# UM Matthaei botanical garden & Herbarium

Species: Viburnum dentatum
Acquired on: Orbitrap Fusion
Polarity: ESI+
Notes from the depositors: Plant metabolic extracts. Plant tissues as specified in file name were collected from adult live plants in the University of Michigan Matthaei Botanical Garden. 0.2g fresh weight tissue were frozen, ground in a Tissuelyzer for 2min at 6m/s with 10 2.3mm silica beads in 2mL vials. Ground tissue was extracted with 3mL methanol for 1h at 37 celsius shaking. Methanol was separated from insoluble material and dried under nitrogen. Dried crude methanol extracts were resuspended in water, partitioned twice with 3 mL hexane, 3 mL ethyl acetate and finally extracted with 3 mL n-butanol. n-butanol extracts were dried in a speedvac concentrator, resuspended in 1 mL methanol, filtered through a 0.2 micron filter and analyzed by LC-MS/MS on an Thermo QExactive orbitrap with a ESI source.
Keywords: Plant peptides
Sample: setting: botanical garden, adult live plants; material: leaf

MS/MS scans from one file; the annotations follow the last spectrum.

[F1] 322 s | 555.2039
179.070 = 4%
213.037 = 7% [C7H10NaO6+]
215.052 = 13% [C7H12NaO6+]
261.073 = 28% [C12H14NaO5+]
263.089 = 5% [C12H16NaO5+]
279.084 = 8% [C12H16NaO6+]
363.141 = 26% [C17H24NaO7+]
421.110 = 13%
453.136 = 100% [C19H26NaO11+]
555.201 = 12% [C24H36NaO13+ (precursor)]
[F2] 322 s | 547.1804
105.070 = 6% [C8H9+]
123.081 = 3%
133.065 = 9% [C9H9O+]
147.044 = 38% [C9H7O2+]
151.075 = 25% [C9H11O2+]
161.059 = 19%
179.070 = 100%
[F3] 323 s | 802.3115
133.065 = 5% [C9H9O+]
147.044 = 100% [C9H7O2+]
161.059 = 10%
179.070 = 4%
343.117 = 36% [C19H19O6+]
[F4] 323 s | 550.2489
94.065 = 4% [C6H8N+]
95.049 = 33% [C6H7O+]
105.070 = 10% [C8H9+]
133.065 = 24% [C9H9O+]
151.075 = 17% [C9H11O2+]
161.059 = 48%
179.070 = 100%
203.179 = 3%
238.108 = 3% [C12H16NO4+]
239.091 = 67% [C12H15O5+]
256.118 = 3% [C12H18NO5+]
[F5] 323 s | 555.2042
147.044 = 3%
161.059 = 3%
179.070 = 6%
213.037 = 8% [C7H10NaO6+]
215.052 = 26% [C7H12NaO6+]
261.073 = 41% [C12H14NaO5+]
263.089 = 11% [C12H16NaO5+]
279.083 = 19% [C12H16NaO6+]
363.141 = 22% [C17H24NaO7+]
421.110 = 12%
453.136 = 100% [C19H26NaO11+]
555.204 = 18% [C24H36NaO13+ (precursor)]
[F6] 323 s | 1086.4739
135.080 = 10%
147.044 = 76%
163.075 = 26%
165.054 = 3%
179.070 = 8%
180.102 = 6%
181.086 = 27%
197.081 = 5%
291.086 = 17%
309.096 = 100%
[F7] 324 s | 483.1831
201.052 = 7% [C10H10NaO3+]
203.052 = 100% [C6H12NaO6+]
219.063 = 24% [C10H12NaO4+]
303.120 = 81% [C15H20NaO5+]
381.115 = 24% [C16H22NaO9+]
483.183 = 25% [C21H32NaO11+ (precursor)]
[F8] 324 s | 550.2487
95.049 = 28% [C6H7O+]
105.070 = 17% [C8H9+]
133.065 = 34% [C9H9O+]
151.075 = 15% [C9H11O2+]
161.059 = 70%
178.086 = 4% [C10H12NO2+]
179.070 = 78%
238.107 = 5% [C12H16NO4+]
239.091 = 100% [C12H15O5+]
[F9] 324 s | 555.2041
147.044 = 3%
161.060 = 5%
179.070 = 5%
213.037 = 8% [C7H10NaO6+]
215.052 = 43% [C7H12NaO6+]
239.091 = 3% [C12H15O5+]
261.073 = 54% [C12H14NaO5+]
263.089 = 15% [C12H16NaO5+]
279.083 = 25% [C12H16NaO6+]
363.141 = 25% [C17H24NaO7+]
421.110 = 10%
453.136 = 100% [C19H26NaO11+]
555.203 = 26% [C24H36NaO13+ (precursor)]
[F10] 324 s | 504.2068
85.029 = 49% [C4H5O2+]
97.029 = 15% [C5H5O2+]
99.044 = 7% [C5H7O2+]
103.039 = 59% [C4H7O3+]
109.029 = 12% [C6H5O2+]
127.039 = 100% [C6H7O3+]
145.049 = 86% [C6H9O4+]
163.060 = 34% [C6H11O5+]
169.050 = 5% [C8H9O4+]
181.086 = 8% [C10H13O3+]
187.060 = 9% [C8H11O5+]
229.069 = 3%
247.078 = 4%
247.096 = 9% [C14H15O4+]
271.081 = 7% [C12H15O7+]
289.105 = 6%
[F11] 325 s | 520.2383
85.065 = 4% [C5H9O+]
95.049 = 10% [C6H7O+]
109.029 = 7% [C6H5O2+]
109.065 = 3%
127.039 = 6% [C6H7O3+]
133.065 = 6% [C9H9O+]
151.075 = 21% [C9H11O2+]
161.059 = 7%
178.086 = 9% [C10H12NO2+]
179.070 = 100%
187.060 = 4% [C8H11O5+]
205.070 = 13% [C8H13O6+]
315.107 = 17% [C14H19O8+]
[F12] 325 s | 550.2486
95.050 = 29% [C6H7O+]
105.070 = 14% [C8H9+]
133.065 = 27% [C9H9O+]
151.075 = 17% [C9H11O2+]
161.059 = 62%
178.086 = 3% [C10H12NO2+]
179.070 = 87%
238.107 = 3%
239.091 = 100% [C12H15O5+]
256.117 = 4%
[F13] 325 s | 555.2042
95.049 = 4% [C6H7O+]
147.044 = 12%
161.059 = 7%
179.070 = 11%
180.073 = 4%
197.042 = 4%
213.036 = 6% [C7H10NaO6+]
215.052 = 29% [C7H12NaO6+]
239.091 = 5% [C12H15O5+]
261.073 = 40% [C12H14NaO5+]
263.089 = 13% [C12H16NaO5+]
279.083 = 27% [C12H16NaO6+]
363.141 = 20% [C17H24NaO7+]
421.110 = 25%
453.136 = 100% [C19H26NaO11+]
555.205 = 27% [C24H36NaO13+ (precursor)]
[F14] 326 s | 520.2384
85.065 = 3%
95.050 = 10% [C6H7O+]
109.028 = 8% [C6H5O2+]
109.065 = 4%
127.039 = 6% [C6H7O3+]
133.064 = 5% [C9H9O+]
151.075 = 20% [C9H11O2+]
161.059 = 8%
178.086 = 9% [C10H12NO2+]
179.070 = 100%
187.060 = 4%
205.070 = 14% [C8H13O6+]
315.107 = 16% [C14H19O8+]
[F15] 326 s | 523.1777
105.070 = 4% [C8H9+]
131.049 = 3%
133.065 = 3%
147.044 = 6% [C9H7O2+]
161.060 = 5%
163.075 = 4%
179.070 = 5%
261.073 = 11% [C12H14NaO5+]
279.083 = 7%
329.082 = 5%
363.141 = 5% [C17H24NaO7+]
421.110 = 100% [C18H22NaO10+]
461.179 = 5% [C22H30NaO9+ (CH2O3 lost)]
523.178 = 62% [C23H32NaO12+ (precursor)]
[F16] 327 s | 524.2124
79.055 = 4%
93.034 = 4% [C6H5O+]
94.065 = 9%
107.086 = 11% [C8H11+]
117.070 = 5% [C9H9+]
127.039 = 4%
135.080 = 37% [C9H11O+]
147.044 = 100% [C9H7O2+]
163.075 = 54% [C10H11O2+]
165.055 = 6% [C9H9O3+]
180.102 = 73% [C10H14NO2+]
181.086 = 24% [C10H13O3+]
198.112 = 4%
291.086 = 9% [C15H15O6+]
309.096 = 23% [C15H17O7+]
422.113 = 8%
[F17] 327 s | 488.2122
85.029 = 43% [C4H5O2+]
97.029 = 18% [C5H5O2+]
99.044 = 6% [C5H7O2+]
103.039 = 51% [C4H7O3+]
109.029 = 12% [C6H5O2+]
127.039 = 100% [C6H7O3+]
145.049 = 85% [C6H9O4+]
163.060 = 30% [C6H11O5+]
169.050 = 3%
187.060 = 6%
253.070 = 3% [C12H13O6+]
271.081 = 14% [C12H15O7+]
289.091 = 7% [C12H17O8+]
307.102 = 3%
[F18] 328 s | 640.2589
121.065 = 3%
127.039 = 3%
135.044 = 8% [C8H7O2+]
147.044 = 100% [C9H7O2+]
149.060 = 4% [C9H9O2+]
165.054 = 6% [C9H9O3+]
177.054 = 26% [C10H9O3+]
179.070 = 4%
195.065 = 21% [C10H11O4+]
291.086 = 8% [C15H15O6+]
309.096 = 24% [C15H17O7+]
343.118 = 3%

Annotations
F1 (555.2039): Level 3: related to the [M+Na]+ ion of a known compound, CC(=O)OCC1(O)C(O)CC2C(COC3OC(CO)C(O)C(O)C3O)=COC(OC(=O)CC(C)C)C21, with +C (+12.0000 Da). So [M+Na]+ of C24H36O13. The link is tentative.
F2 (547.1804): Composition C27H31O12+; not identified further. Class: Prenol lipids.
F3 (802.3115): C36H52NO19+; most likely C36H48O19 as [M+NH4]+. No structure assigned.
F4 (550.2489): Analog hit: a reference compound | CC(=O)OCC1(O)C(O)CC2C(COC3OC(CO)C(O)C(O)C3O)=COC(OC(=O)CC(C)C)C21 | [M+NH4]+ | delta +12.0000 | +C. Ion C24H40NO13+, neutral C24H36O13. The formula is firmer than the structure.
F5 (555.2042): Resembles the [M+Na]+ spectrum of a known compound (CC(=O)OCC1(O)C(O)CC2C(COC3OC(CO)C(O)C(O)C3O)=COC(OC(=O)CC(C)C)C21, m/z 543.2048); the precursor differs by +C. That gives C24H36O13 ([M+Na]+). The scaffold is a hypothesis.
F6 (1086.4739): Unknown.
F7 (483.1831): C21H32NaO11+; most likely C21H32O11 as [M+Na]+. No structure assigned.
Candidates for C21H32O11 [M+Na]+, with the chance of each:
CC(C)CC(=O)OC1OC=C(COC2OC(CO)C(O)C(O)C2O)C2C=CC(O)(CO)C12 (in silico): 0.06
CC(C)CC(=O)OCC12C3OC4(O)CC(C)(O3)C1(OC1OC(CO)C(O)C(O)C1O)CC42: 0.05
CC(C)CC(=O)OC1OC=C(COC2OC(CO)C(O)C(O)C2O)C2CC(=O)C(C)(O)C12 (in silico): 0.04
none of these: 0.85
F8 (550.2487): Level 3: related to the [M+NH4]+ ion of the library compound, CC(=O)OCC1(O)C(O)CC2C(COC3OC(CO)C(O)C(O)C3O)=COC(OC(=O)CC(C)C)C21, with +C (+12.0000 Da). So [M+NH4]+ of C24H36O13. The scaffold is a hypothesis.
F9 (555.2041): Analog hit: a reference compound | CC(=O)OCC1(O)C(O)CC2C(COC3OC(CO)C(O)C(O)C3O)=COC(OC(=O)CC(C)C)C21 | [M+Na]+ | delta +12.0000 | +C. Likely C24H36O13, observed as [M+Na]+. The link is tentative.
F10 (504.2068): C22H34NO12+; most likely C22H30O12 as [M+NH4]+. No structure assigned. Class: Saccharolipids.
F11 (520.2383): C23H38NO12+; most likely C23H34O12 as [M+NH4]+. No structure assigned. Class: Prenol lipids.
F12 (550.2486): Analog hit: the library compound | CC(=O)OCC1(O)C(O)CC2C(COC3OC(CO)C(O)C(O)C3O)=COC(OC(=O)CC(C)C)C21 | [M+NH4]+ | delta +12.0000 | +C. So [M+NH4]+ of C24H36O13. The scaffold is a hypothesis.
F13 (555.2042): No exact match. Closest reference: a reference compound, CC(=O)OCC1(O)C(O)CC2C(COC3OC(CO)C(O)C(O)C3O)=COC(OC(=O)CC(C)C)C21 ([M+Na]+ 543.2048), shifted by +12.0000 (+C). Formula C24H36O13, [M+Na]+. The formula is firmer than the structure.
F14 (520.2384): C23H38NO12+; most likely C23H34O12 as [M+NH4]+. No structure assigned. Class: Prenol lipids.
F15 (523.1777): C23H32NaO12+; most likely C23H32O12 as [M+Na]+. No structure assigned. Class: Prenol lipids.
F16 (524.2124): Composition C25H34NO11+; not identified further.
F17 (488.2122): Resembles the [M+NH4]+ spectrum of 2-(hydroxymethyl)-6-[[3,4,5-trihydroxy-6-(4-prop-2-enylphenoxy)oxan-2-yl]methoxy]oxane-3,4,5-triol (C=CCc1ccc(OC2OC(COC3OC(CO)C(O)C(O)C3O)C(O)C(O)C2O)cc1, m/z 476.2126); the precursor differs by +C. Ion C22H34NO11+, neutral C22H30O11. The scaffold is a hypothesis.
F18 (640.2589): C30H42NO14+; most likely C30H38O14 as [M+NH4]+. No structure assigned. Class: Cinnamic acids and derivatives.
